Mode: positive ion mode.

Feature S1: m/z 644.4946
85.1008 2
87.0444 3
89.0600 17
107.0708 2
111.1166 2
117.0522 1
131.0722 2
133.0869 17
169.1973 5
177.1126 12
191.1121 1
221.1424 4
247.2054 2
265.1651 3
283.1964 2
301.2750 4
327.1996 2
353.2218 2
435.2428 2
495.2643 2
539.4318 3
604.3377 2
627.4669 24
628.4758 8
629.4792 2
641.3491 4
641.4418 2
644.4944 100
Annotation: Likely formula C32H66O11 ([M+NH4]+, ion C32H70NO11+). Class: Organooxygen compounds. It comes off at 6.5 min.
Chance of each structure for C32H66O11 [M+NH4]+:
CCCCCCCCCCCCOCCOCCOCCOCCOCCOCCOCCOCCOCCOCCO: 0.51
other: 0.49

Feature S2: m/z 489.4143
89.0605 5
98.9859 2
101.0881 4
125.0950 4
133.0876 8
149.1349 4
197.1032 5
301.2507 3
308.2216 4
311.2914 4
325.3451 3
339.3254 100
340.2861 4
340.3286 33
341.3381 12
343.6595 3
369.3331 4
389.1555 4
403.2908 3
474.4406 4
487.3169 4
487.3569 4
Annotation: Likely formula C28H56O6 ([M+H]+, ion C28H57O6+). Class: Fatty Acyls. It comes off at 8.7 min.
Chance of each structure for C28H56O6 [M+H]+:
CCCCCCCCCCCCCCCCCCCC(=O)OCCOCCOCCOCCO (in silico): 0.14
CCCCCCCCC=CCCCCCCCCOCCOCCOCCOCCOCCO: 0.03
other: 0.83

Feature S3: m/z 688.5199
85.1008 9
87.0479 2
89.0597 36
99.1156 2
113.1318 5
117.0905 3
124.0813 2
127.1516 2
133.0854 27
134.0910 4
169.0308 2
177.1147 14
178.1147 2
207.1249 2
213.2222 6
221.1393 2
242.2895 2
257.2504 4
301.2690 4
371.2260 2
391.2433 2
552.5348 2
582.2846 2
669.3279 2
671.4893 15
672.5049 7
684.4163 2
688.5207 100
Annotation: Peaks explained: 671.4893 C34H71O12+, 89.0597 C4H9O2+, 85.1008 C6H13+. Ion formula C34H74NO12+; adduct and structure open. Class: Organooxygen compounds. It comes off at 6.5 min.

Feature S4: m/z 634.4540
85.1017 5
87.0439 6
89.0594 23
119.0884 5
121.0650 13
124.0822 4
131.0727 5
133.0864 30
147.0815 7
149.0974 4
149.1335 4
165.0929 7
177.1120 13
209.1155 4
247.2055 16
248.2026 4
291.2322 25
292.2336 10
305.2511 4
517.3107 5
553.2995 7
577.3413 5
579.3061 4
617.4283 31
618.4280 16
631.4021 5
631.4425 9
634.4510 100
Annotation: Nonoxynol-9, CCCCCCCCCc1ccc(OCCOCCOCCOCCOCCOCCOCCOCCOCCO)cc1 or a close isomer (C33H60O10, [M+NH4]+). It comes off at 6.3 min.
Chance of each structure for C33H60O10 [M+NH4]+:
Nonoxynol-9, CCCCCCCCCc1ccc(OCCOCCOCCOCCOCCOCCOCCOCCOCCO)cc1: 0.28
CCCCCCC(C)(C)c1ccc(OCCOCCOCCOCCOCCOCCOCCOCCOCCO)cc1: 0.07
CCC(C)CC(C)(CC)c1ccc(OCCOCCOCCOCCOCCOCCOCCOCCOCCO)cc1: 0.03
other: 0.62

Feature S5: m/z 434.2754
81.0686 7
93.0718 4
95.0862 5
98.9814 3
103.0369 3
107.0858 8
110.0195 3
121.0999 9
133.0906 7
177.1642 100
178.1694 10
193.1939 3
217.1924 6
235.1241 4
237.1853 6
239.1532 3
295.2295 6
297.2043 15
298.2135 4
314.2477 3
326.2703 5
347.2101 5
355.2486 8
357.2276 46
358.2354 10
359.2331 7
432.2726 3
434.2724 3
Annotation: Likely formula C21H36O8 ([M+NH4]+, ion C21H40NO8+). Class: Carboxylic acids and derivatives. It comes off at 5.9 min.
Chance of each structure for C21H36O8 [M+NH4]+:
[7-acetyloxy-4,4-bis(3-acetyloxypropyl)heptyl] acetate, CC(=O)OCCCC(CCCOC(C)=O)(CCCOC(C)=O)CCCOC(C)=O: 0.07
[(2S,3S,4R)-2,3,4-triacetyloxytridecyl] acetate, CCCCCCCCCC(OC(C)=O)C(OC(C)=O)C(COC(C)=O)OC(C)=O: 0.05
other: 0.88

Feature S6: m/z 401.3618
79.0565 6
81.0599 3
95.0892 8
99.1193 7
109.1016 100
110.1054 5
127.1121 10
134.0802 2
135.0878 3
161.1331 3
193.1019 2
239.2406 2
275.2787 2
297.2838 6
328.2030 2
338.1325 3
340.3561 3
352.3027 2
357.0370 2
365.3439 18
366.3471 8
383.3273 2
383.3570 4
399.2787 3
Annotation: Ion formula C24H49O4+; adduct and structure open. This ion alone may not settle the call. It comes off at 7.8 min.

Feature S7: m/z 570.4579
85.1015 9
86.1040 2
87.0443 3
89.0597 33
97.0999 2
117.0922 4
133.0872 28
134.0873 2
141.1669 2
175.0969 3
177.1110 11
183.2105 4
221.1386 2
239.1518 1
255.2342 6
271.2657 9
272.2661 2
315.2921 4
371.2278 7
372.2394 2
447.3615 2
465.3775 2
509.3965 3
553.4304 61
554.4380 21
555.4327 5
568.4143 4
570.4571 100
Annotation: Fragment formulas: 553.4304 C29H61O9+, 89.0597 C4H9O2+, 85.1015 C6H13+. Likely formula C29H60O9 ([M+NH4]+, ion C29H64NO9+). Class: Organooxygen compounds. It comes off at 6.9 min.
Chance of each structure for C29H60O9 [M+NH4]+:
CCCCCCCCCCCCCOCCOCCOCCOCCOCCOCCOCCOCCO: 0.33
CC(C)CCCCCCCCCCOCCOCCOCCOCCOCCOCCOCCOCCO: 0.07
other: 0.60

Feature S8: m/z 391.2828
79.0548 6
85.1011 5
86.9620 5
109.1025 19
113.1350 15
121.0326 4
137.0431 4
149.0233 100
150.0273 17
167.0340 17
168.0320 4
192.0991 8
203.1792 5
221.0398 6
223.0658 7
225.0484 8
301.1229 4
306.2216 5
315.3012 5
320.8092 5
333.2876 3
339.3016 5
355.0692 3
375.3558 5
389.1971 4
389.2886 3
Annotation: Fragments: 203.1792 C15H23+, 167.0340 C8H7O4+, 149.0233 C8H5O3+, 85.1011 C6H13+, 79.0548 C6H7+. Likely formula C24H38O4 ([M+H]+, ion C24H39O4+). Class: Benzene and substituted derivatives. It comes off at 8.3 min.

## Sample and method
Source: Homo sapiens
Instrument: maXis impact HD
Sample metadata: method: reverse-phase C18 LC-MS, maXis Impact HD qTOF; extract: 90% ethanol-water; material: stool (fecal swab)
Project: American Gut Phase 1 - Metabolomics
Accession: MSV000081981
